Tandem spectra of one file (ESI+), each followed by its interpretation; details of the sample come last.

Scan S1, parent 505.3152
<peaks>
81.0700(20) = C6H9+
95.0857(32) = C7H11+
107.0855(33) = C8H11+
109.1011(22) = C8H13+
119.0856(30) = C9H11+
121.1012(32) = C9H13+
131.0855(20) = C10H11+
133.1011(31) = C10H13+
145.1011(27) = C11H13+
147.1167(33) = C11H15+
159.1170(43) = C12H15+
161.1327(22) = C12H17+
171.1166(23)
173.1326(45) = C13H17+
185.1328(23) = C14H17+
187.1482(28) = C14H19+
199.1481(21) = C15H19+
203.1431(20)
355.2637(100) = C24H35O2+
373.2745(57) = C24H37O3+
469.2944(20) = C29H41O5+ loss of 2 H2O
505.3118(21) = C29H45O7+ (precursor)
</peaks>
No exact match. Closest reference: Muricholic acid, CC(CCC(=O)O)C1CCC2C3C(O)C(O)C4CC(O)CCC4(C)C3CCC12C ([M+H-2H2O]+ 373.2737), shifted by +132.0423 (+C5H8O4). Ion formula C29H45O7+. Treat the relationship as a lead only. RT 4.5 min.

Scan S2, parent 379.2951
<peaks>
67.0546(13) = C5H7+
69.0702(5) = C5H9+
72.0811(51) = C4H10N+
81.0701(14) = C6H9+
95.0855(5) = C7H11+
109.1012(7) = C8H13+
123.1169(5) = C9H15+
147.0806(10) = C10H11O+
151.0754(9) = C9H11O2+
163.0756(10) = C10H11O2+
175.0756(11) = C11H11O2+
175.1117(6) = C12H15O+
227.1794(6)
245.1900(13) = C17H25O+
255.1743(8)
273.1846(11)
290.2108(11) = C18H28NO2+ loss of C4H11NO
344.2587(42) = C22H34NO2+ loss of H2O + NH3
345.2615(5)
361.2852(100) = C22H37N2O2+ loss of H2O
362.2893(10)
379.2953(27) = C22H39N2O3+ (precursor)
</peaks>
The ion is C22H39N2O3+. RT 4.6 min.

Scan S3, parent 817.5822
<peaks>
81.0701(6) = C6H9+
86.0965(4)
105.0700(4)
109.1012(4)
121.1011(4) = C9H13+
133.1013(5) = C10H13+
135.1168(6) = C10H15+
145.1013(5) = C11H13+
147.1169(8) = C11H15+
149.1324(4) = C11H17+
159.1170(19) = C12H15+
161.1326(10) = C12H17+
173.1327(7) = C13H17+
175.1481(4) = C13H19+
199.1484(4) = C15H19+
213.1641(6) = C16H21+
319.2419(6) = C24H31+
337.2524(14) = C24H33O+
355.2635(100) = C24H35O2+
356.2669(12)
373.2741(42) = C24H37O3+
374.2776(4)
</peaks>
The ion is C48H81O10+. Class: Steroids and steroid derivatives. RT 4.5 min.
Ranked candidates for C24H40O5 [2M+H]+: Muricholic acid, CC(CCC(=O)O)C1CCC2C3C(O)C(O)C4CC(O)CCC4(C)C3CCC12C, p=30% | something else, p=70%

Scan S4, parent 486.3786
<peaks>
81.0699(28) = C6H9+
93.0699(16) = C7H9+
95.0855(27) = C7H11+
107.0855(27) = C8H11+
109.1011(27) = C8H13+
119.0858(20) = C9H11+
121.1012(19) = C9H13+
133.1017(15) = C10H13+
135.1168(17) = C10H15+
145.1010(28) = C11H13+
147.1170(20) = C11H15+
149.0961(34) = C10H13O+
157.1016(17) = C12H13+
159.1173(25) = C12H15+
161.1325(21) = C12H17+
173.1325(20) = C13H17+
185.1326(21) = C14H17+
199.1483(16) = C15H19+
379.2999(49)
397.3110(81) = C27H41O2+ loss of H11NO4
415.3213(100) = C27H43O3+ loss of H9NO3
433.3307(43) = C27H45O4+ loss of 2 H2O + NH3
</peaks>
Level 3: related to the [M+NH4]+ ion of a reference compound, CCC1C(O)C2C(CC(O)C3(C)C(C(C)CC(C)C(=O)O)CCC23)C2(C)CCC(O)CC12, with +H2O (+18.0106 Da). Ion formula C27H52NO6+. Treat the relationship as a lead only. RT 4.5 min.

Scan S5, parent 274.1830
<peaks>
67.0546(12) = C5H7+
69.0702(65) = C5H9+
81.0701(34) = C6H9+
83.0857(12) = C6H11+
85.0108(11) = C4H5S+
93.0700(11) = C7H9+
95.0856(52) = C7H11+
105.0701(10) = C8H9+
109.1014(13) = C8H13+
119.0856(19) = C9H11+
127.0212(27) = C6H7OS+
133.1012(13) = C10H13+
135.1169(15) = C10H15+
137.1328(20) = C10H17+
145.0319(34) = C6H9O2S+
161.1328(39) = C12H17+
169.1047(100) = C10H17S+
179.1431(11) = C12H19O+ loss of C2H9NOS
183.1201(17) = C11H19S+ loss of C3H9NO2
211.1154(45) = C12H19OS+ loss of C2H9NO
229.1258(87) = C12H21O2S+ loss of C2H7N
257.1567(69) = C14H25O2S+ loss of NH3
</peaks>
The ion is C14H28NO2S+. RT 4.4 min.

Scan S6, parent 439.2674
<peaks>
93.0700(19) = C7H9+
95.0856(58) = C7H11+
107.0856(18) = C8H11+
121.1014(10) = C9H13+
133.1016(10) = C10H13+
135.1170(12) = C10H15+
139.0755(10) = C8H11O2+
145.0282(18) = C9H5O2+
145.1013(10) = C11H13+
159.1173(17) = C12H15+
177.0547(48) = C10H9O3+
199.1486(20) = C15H19+
201.1640(12) = C15H21+
321.2216(20) = C23H29O+
329.2475(14) = C22H33O2+
339.2323(100) = C23H31O2+
340.2358(13)
355.2637(21)
357.2427(65) = C23H33O3+ loss of CH6O4
375.2537(13) = C23H35O4+ loss of CH2O2 + H2O
403.2479(13) = C24H35O5+ loss of 2 H2O
421.2599(34) = C24H37O6+ loss of H2O
</peaks>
Ion C24H39O7+, likely [M+H]+ of C24H38O7; structure open. RT 4.5 min.

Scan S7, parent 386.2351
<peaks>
67.0545(47) = C5H7+
81.0699(78) = C6H9+
91.0543(47) = C7H7+
93.0699(68) = C7H9+
95.0856(55) = C7H11+
107.0855(63) = C8H11+
119.0855(57) = C9H11+
121.1012(82) = C9H13+
131.0856(72) = C10H11+
133.1011(79) = C10H13+
135.1169(49) = C10H15+
145.1010(59) = C11H13+
147.1171(52) = C11H15+
149.0964(56) = C10H13O+
157.1017(45) = C12H13+
169.0686(47) = C9H13OS+
171.1172(47) = C13H15+
175.1118(41) = C12H15O+
333.1879(100) = C20H29O2S+ loss of 2 H2O + NH3
351.1959(52)
369.2085(94) = C20H33O4S+ loss of NH3
386.2358(58) = C20H36NO4S+ (precursor)
</peaks>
The ion is C20H36NO4S+. RT 4.5 min.

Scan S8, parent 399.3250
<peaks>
81.0701(36) = C6H9+
93.0701(15) = C7H9+
95.0857(32) = C7H11+
105.0699(18) = C8H9+
107.0857(22) = C8H11+
109.1013(44) = C8H13+
121.1015(21) = C9H13+
131.0856(15) = C10H11+
133.1012(21) = C10H13+
145.1010(35) = C11H13+
147.1167(18) = C11H15+
157.1015(18) = C12H13+
159.1168(31) = C12H15+
161.1322(16) = C12H17+
173.1326(16) = C13H17+
199.1483(16) = C15H19+
213.1635(22) = C16H21+
253.1953(15) = C19H25+
255.2104(21) = C19H27+
381.3158(100) = C27H41O+ loss of H2O
382.3193(18)
399.3281(28) = C27H43O2+ (precursor)
</peaks>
The ion is C27H43O2+. Class: Steroids and steroid derivatives. RT 4.5 min.
